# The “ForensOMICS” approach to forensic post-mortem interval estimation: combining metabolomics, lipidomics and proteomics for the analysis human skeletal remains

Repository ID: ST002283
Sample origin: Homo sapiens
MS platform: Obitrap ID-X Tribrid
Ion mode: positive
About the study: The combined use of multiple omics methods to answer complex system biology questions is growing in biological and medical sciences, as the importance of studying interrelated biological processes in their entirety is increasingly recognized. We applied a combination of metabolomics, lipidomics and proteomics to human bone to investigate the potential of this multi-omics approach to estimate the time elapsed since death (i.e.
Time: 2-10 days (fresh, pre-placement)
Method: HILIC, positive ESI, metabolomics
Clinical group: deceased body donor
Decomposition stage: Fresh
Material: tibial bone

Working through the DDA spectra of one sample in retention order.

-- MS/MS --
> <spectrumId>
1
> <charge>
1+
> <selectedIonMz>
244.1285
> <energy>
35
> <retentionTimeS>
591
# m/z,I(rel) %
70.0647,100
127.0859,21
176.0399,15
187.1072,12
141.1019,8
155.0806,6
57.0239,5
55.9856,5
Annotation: The ion is C10H18N3O4+.
Peak assignments: 70.0647 C4H8N+ | 127.0859 C6H11N2O+ | 141.1019 C7H13N2O+ | 155.0806 C7H11N2O2+ loss of C3H7NO2 | 187.1072 C8H15N2O3+ loss of C2H3NO

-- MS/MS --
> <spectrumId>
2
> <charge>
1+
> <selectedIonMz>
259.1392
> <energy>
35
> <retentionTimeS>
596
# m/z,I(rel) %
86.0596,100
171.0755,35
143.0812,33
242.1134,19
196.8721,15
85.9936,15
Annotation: C10H19N4O4+; most likely C10H18N4O4 as [M+H]+. No structure assigned.
Peak assignments: 86.0596 C4H8NO+ | 143.0812 C6H11N2O2+ | 171.0755 C7H11N2O3+ loss of C3H8N2O
Ranked candidates for C10H18N4O4 [M+H]+: CC(NC(=O)C1CC(O)CN1C(=O)CN)C(N)=O (in silico) 14% | CC(NC(=O)CNC(=O)C1CC(O)CN1)C(N)=O (in silico) 4% | something else 82%

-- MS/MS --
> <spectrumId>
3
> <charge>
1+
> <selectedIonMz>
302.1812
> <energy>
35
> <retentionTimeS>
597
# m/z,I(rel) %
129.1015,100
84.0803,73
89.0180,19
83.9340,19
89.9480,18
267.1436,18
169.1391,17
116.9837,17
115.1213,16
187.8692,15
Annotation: The ion is C12H24N5O4+. This ion alone may not settle the call.
Peak assignments: 84.0803 C5H10N+ | 129.1015 C6H13N2O+ | 267.1436 C12H19N4O3+ loss of H2O + NH3

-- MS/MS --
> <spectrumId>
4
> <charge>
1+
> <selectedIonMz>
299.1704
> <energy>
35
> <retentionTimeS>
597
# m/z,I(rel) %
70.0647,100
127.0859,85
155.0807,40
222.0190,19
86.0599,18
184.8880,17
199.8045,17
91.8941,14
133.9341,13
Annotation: C13H23N4O4+; most likely C13H22N4O4 as [M+H]+. No structure assigned.
Peak assignments: 70.0647 C4H8N+ | 86.0599 C4H8NO+ | 127.0859 C6H11N2O+ | 155.0807 C7H11N2O2+

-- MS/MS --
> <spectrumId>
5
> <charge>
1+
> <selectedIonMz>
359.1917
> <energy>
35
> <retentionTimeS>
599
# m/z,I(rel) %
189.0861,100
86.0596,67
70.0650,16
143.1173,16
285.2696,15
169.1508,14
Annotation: C15H27N4O6+; most likely C15H26N4O6 as [M+H]+. No structure assigned.
Peak assignments: 70.0650 C4H8N+ | 86.0596 C4H8NO+ | 143.1173 C7H15N2O+ | 189.0861 C7H13N2O4+
Ranked candidates for C15H26N4O6 [M+H]+: CC(C)CC(NC(=O)CN)C(=O)N1CC(O)CC1C(=O)NCC(=O)O (in silico) 10% | CCC(C)C(NC(=O)CN)C(=O)N1CC(O)CC1C(=O)NCC(=O)O (in silico) 4% | something else 86%

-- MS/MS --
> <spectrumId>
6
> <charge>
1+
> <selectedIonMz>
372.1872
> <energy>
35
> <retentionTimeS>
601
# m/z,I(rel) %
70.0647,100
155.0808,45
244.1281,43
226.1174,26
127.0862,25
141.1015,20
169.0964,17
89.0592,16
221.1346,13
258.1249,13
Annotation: C15H26N5O6+; most likely C15H25N5O6 as [M+H]+. No structure assigned.
Peak assignments: 70.0647 C4H8N+ | 89.0592 C4H9O2+ | 127.0862 C6H11N2O+ | 141.1015 C7H13N2O+ | 155.0808 C7H11N2O2+ | 169.0964 C8H13N2O2+ | 226.1174 C10H16N3O3+ | 244.1281 C10H18N3O4+
Ranked candidates for C15H25N5O6 [M+H]+: CC(N)C(=O)NCC(=O)N1CCCC1C(=O)NC(C)C(=O)NCC(=O)O (in silico) 21% | something else 79%

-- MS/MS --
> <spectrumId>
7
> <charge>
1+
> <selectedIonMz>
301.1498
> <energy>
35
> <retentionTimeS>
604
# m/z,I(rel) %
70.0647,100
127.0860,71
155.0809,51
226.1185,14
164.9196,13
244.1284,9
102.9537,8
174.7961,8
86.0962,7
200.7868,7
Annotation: C12H21N4O5+; most likely C12H20N4O5 as [M+H]+. No structure assigned. Class: Polypeptides.
Peak assignments: 70.0647 C4H8N+ | 86.0962 C5H12N+ | 127.0860 C6H11N2O+ | 155.0809 C7H11N2O2+ | 244.1284 C10H18N3O4+ loss of C2H3NO
Ranked candidates for C12H20N4O5 [M+H]+: CC(NC(=O)C1CCCN1C(=O)CN)C(=O)NCC(=O)O (in silico) 14% | something else 86%

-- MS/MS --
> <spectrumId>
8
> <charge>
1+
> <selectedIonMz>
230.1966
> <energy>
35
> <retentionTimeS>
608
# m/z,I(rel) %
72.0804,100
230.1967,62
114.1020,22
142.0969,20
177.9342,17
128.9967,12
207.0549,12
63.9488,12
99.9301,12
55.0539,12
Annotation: C10H24N5O+; most likely C10H23N5O as [M+H]+. No structure assigned.
Peak assignments: 55.0539 C4H7+ | 72.0804 C4H10N+ | 114.1020 C5H12N3+ | 142.0969 C6H12N3O+ loss of C4H12N2 | 230.1967 C10H24N5O+ precursor
Ranked candidates for C10H23N5O [M+H]+: CC(C)C(N)C(=O)NCCCCNC(=N)N (in silico) 15% | CC(C)C(NC(=O)C(N)CCCN)C(=N)N 4% | N=C(NCCCCN)NCCCCNC=O (in silico) 3% | something else 78%

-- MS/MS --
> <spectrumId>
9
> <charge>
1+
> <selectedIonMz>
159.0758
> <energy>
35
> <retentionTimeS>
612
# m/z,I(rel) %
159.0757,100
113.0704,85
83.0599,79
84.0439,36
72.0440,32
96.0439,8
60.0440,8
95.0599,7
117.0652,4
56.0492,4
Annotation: [M+H]+, C6H10N2O3, CC1=NC(C(=O)O)C(O)CN1, 5-hydroxyectoine [level 2].
Peak assignments: 56.0492 C3H6N+ | 60.0440 C2H6NO+ loss of C4H5NO2 | 72.0440 C3H6NO+ loss of C3H5NO2 | 83.0599 C4H7N2+ loss of C2H4O3 | 84.0439 C4H6NO+ loss of C2H5NO2 | 95.0599 C5H7N2+ loss of CH2O2 + H2O | 96.0439 C5H6NO+ loss of CH5NO2 | 113.0704 C5H9N2O+ loss of CH2O2 | 117.0652 C4H9N2O2+ loss of C2H2O | 159.0757 C6H11N2O3+ precursor

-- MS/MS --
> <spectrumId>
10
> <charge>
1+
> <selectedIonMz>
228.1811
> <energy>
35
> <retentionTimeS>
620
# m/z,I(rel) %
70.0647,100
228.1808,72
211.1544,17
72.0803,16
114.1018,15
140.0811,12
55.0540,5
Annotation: C10H22N5O+; most likely C10H21N5O as [M+H]+. No structure assigned.
Peak assignments: 55.0540 C4H7+ | 70.0647 C4H8N+ | 72.0803 C4H10N+ | 114.1018 C5H12N3+ | 140.0811 C6H10N3O+ loss of C4H12N2 | 211.1544 C10H19N4O+ loss of NH3 | 228.1808 C10H22N5O+ precursor
Ranked candidates for C10H21N5O [M+H]+: N=C(N)NCCCCNC(=O)C1CCCN1 (in silico) 16% | something else 84%

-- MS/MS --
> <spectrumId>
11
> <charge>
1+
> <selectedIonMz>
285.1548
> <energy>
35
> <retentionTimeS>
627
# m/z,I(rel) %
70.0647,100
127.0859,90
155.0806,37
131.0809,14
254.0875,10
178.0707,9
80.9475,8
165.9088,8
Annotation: C12H21N4O4+; most likely C12H20N4O4 as [M+H]+. No structure assigned.
Peak assignments: 70.0647 C4H8N+ | 127.0859 C6H11N2O+ | 131.0809 C5H11N2O2+ | 155.0806 C7H11N2O2+
Ranked candidates for C12H20N4O4 [M+H]+: NCC(=O)N1CCCC1C(=O)N1CC(O)CC1C(N)=O (in silico) 14% | something else 86%

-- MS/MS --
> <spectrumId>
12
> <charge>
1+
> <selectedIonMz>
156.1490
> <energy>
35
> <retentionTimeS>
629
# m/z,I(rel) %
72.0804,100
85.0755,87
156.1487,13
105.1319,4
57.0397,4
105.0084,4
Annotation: The ion is C8H18N3+.
Peak assignments: 72.0804 C4H10N+ loss of C4H8N2 | 85.0755 C4H9N2+ loss of C4H9N | 156.1487 C8H18N3+ precursor

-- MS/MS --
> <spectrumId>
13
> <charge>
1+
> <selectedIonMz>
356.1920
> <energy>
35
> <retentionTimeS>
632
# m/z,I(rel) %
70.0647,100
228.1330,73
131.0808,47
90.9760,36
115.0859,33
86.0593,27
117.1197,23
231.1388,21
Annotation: C15H26N5O5+; most likely C15H25N5O5 as [M+H]+. No structure assigned.
Peak assignments: 70.0647 C4H8N+ | 86.0593 C4H8NO+ | 115.0859 C5H11N2O+ | 131.0808 C5H11N2O2+ | 228.1330 C10H18N3O3+

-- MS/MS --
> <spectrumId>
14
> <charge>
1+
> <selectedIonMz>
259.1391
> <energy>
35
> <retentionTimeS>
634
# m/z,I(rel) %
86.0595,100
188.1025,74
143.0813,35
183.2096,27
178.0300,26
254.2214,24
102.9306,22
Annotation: C10H19N4O4+; most likely C10H18N4O4 as [M+H]+. No structure assigned.
Peak assignments: 86.0595 C4H8NO+ | 143.0813 C6H11N2O2+ | 188.1025 C7H14N3O3+ loss of C3H5NO
Ranked candidates for C10H18N4O4 [M+H]+: CC(N)C(=O)N1CC(O)CC1C(=O)NCC(N)=O (in silico) 23% | something else 77%

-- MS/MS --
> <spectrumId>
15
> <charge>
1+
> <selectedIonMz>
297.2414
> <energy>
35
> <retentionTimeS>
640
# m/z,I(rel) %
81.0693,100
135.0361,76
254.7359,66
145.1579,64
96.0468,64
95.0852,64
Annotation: The ion is C18H33O3+.
Peak assignments: 81.0693 C6H9+ | 95.0852 C7H11+ | 145.1579 C9H21O+

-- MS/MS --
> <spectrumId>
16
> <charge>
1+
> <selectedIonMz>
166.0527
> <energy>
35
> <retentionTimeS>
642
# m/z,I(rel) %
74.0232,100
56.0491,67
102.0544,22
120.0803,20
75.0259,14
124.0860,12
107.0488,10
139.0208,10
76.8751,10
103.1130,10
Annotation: Level 3: C5H11NO3S | [M+H]+ | Methionine sulfoxide or isomer | CS(=O)CCC(N)C(=O)O.
Peak assignments: 56.0491 C3H6N+ | 74.0232 C2H4NO2+ loss of C3H8OS | 102.0544 C4H8NO2+ loss of CH4OS

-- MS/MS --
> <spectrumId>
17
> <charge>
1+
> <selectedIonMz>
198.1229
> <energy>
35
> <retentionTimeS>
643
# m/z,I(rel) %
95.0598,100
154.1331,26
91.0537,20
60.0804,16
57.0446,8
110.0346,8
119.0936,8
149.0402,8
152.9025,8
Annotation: The ion is C9H16N3O2+.
Peak assignments: 57.0446 C2H5N2+ | 60.0804 C3H10N+ | 91.0537 C7H7+ | 95.0598 C5H7N2+ | 110.0346 C4H4N3O+ loss of C5H12O | 154.1331 C8H16N3+ loss of CO2

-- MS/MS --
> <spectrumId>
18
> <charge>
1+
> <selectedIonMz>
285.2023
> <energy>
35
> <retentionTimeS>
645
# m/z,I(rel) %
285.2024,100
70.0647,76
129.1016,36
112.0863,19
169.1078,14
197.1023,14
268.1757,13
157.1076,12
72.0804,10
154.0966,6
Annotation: C12H25N6O2+; most likely C12H24N6O2 as [M+H]+. No structure assigned. Class: Carboxylic acids and derivatives.
Peak assignments: 70.0647 C4H8N+ | 72.0804 C4H10N+ | 112.0863 C5H10N3+ | 129.1016 C6H13N2O+ | 154.0966 C7H12N3O+ | 157.1076 C6H13N4O+ | 169.1078 C7H13N4O+ | 197.1023 C8H13N4O2+ loss of C4H12N2 | 268.1757 C12H22N5O2+ loss of NH3 | 285.2024 C12H25N6O2+ precursor
Ranked candidates for C12H24N6O2 [M+H]+: NC(N)=NCCCC(N)C(=O)NCC(=O)N1CCCC1 (in silico) 22% | something else 78%

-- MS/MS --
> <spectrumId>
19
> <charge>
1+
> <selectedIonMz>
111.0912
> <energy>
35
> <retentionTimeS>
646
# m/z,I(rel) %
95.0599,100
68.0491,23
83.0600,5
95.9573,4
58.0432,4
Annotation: The ion is C6H11N2+.
Peak assignments: 68.0491 C4H6N+ loss of C2H5N | 83.0600 C4H7N2+ loss of C2H4 | 95.0599 C5H7N2+ loss of CH4

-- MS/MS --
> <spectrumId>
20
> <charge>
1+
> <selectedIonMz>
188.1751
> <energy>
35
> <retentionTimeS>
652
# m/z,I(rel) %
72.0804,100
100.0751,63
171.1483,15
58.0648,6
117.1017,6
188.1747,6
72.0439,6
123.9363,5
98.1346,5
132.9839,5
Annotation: [M+H]+ of C9H21N3O. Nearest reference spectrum N1-Acetylspermidine, CC(=O)NCCCNCCCCN; the fit is partial, so an isomer is as likely.
Peak assignments: 58.0648 C3H8N+ | 72.0439 C3H6NO+ | 72.0804 C4H10N+ | 100.0751 C5H10NO+ loss of C4H12N2 | 117.1017 C5H13N2O+ loss of C4H9N | 171.1483 C9H19N2O+ loss of NH3 | 188.1747 C9H22N3O+ precursor

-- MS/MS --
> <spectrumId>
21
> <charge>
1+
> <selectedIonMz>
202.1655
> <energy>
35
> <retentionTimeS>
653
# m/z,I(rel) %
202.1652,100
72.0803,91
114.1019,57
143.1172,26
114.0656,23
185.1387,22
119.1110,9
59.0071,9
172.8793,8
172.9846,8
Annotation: C8H20N5O+; most likely C8H19N5O as [M+H]+. No structure assigned. Class: Carboxylic acids and derivatives.
Peak assignments: 72.0803 C4H10N+ | 114.0656 C4H8N3O+ loss of C4H12N2 | 114.1019 C5H12N3+ loss of C3H8N2O | 143.1172 C7H15N2O+ loss of CH5N3 | 185.1387 C8H17N4O+ loss of NH3 | 202.1652 C8H20N5O+ precursor
Ranked candidates for C8H19N5O [M+H]+: N=C(N)NCCCCNC(=O)CCN (in silico) 6% | 2-amino-N-[4-(diaminomethylideneamino)butyl]propanamide, CC(N)C(=O)NCCCCN=C(N)N (in silico) 4% | CNCC(=O)NCCCCNC(=N)N (in silico) 4% | something else 86%

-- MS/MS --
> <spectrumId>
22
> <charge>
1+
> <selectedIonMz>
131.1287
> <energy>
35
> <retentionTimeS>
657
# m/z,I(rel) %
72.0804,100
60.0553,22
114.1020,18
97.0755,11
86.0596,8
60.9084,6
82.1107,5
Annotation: C5H14N4, seen as [M+H]+; assigned to Agmatine, N=C(N)NCCCCN. Class: Organonitrogen compounds.
Peak assignments: 72.0804 C4H10N+ (*CCCCN) | 114.1020 C5H12N3+ loss of NH3
Ranked candidates for C5H14N4 [M+H]+: Agmatine, N=C(N)NCCCCN 94% | something else 6%

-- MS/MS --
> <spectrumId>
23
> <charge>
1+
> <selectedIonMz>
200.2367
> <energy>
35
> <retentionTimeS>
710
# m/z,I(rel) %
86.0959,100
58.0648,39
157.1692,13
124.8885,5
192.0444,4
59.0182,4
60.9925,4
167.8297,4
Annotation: The ion is C13H30N+.
Peak assignments: 58.0648 C3H8N+ | 86.0959 C5H12N+
Ranked candidates for C13H30N [M]+: diethyl-methyl-octylazanium, CCCCCCCC[N+](C)(CC)CC 10% | triethyl(heptyl)azanium, CCCCCCC[N+](CC)(CC)CC 4% | something else 86%

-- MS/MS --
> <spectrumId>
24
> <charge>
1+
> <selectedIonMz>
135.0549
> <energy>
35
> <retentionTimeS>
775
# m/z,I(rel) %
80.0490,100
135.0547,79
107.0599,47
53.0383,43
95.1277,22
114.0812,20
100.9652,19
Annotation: The ion is C7H7N2O+.
Peak assignments: 53.0383 C4H5+ loss of C3H2N2O | 80.0490 C5H6N+ loss of C2HNO | 107.0599 C6H7N2+ loss of CO | 135.0547 C7H7N2O+ precursor

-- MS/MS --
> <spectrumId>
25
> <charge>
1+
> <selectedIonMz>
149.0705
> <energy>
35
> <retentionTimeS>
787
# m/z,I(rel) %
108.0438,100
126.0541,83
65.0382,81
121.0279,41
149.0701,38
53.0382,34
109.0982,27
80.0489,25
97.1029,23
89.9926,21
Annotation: The ion is C8H9N2O+.
Peak assignments: 53.0382 C4H5+ loss of C4H4N2O | 65.0382 C5H5+ loss of C3H4N2O | 80.0489 C5H6N+ loss of C3H3NO | 108.0438 C6H6NO+ loss of C2H3N | 149.0701 C8H9N2O+ precursor

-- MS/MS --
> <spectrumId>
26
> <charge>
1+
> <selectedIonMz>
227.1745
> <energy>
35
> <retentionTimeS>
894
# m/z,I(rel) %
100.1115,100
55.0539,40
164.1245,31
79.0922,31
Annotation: The ion is C12H23N2O2+.
Peak assignments: 55.0539 C4H7+ | 100.1115 C6H14N+
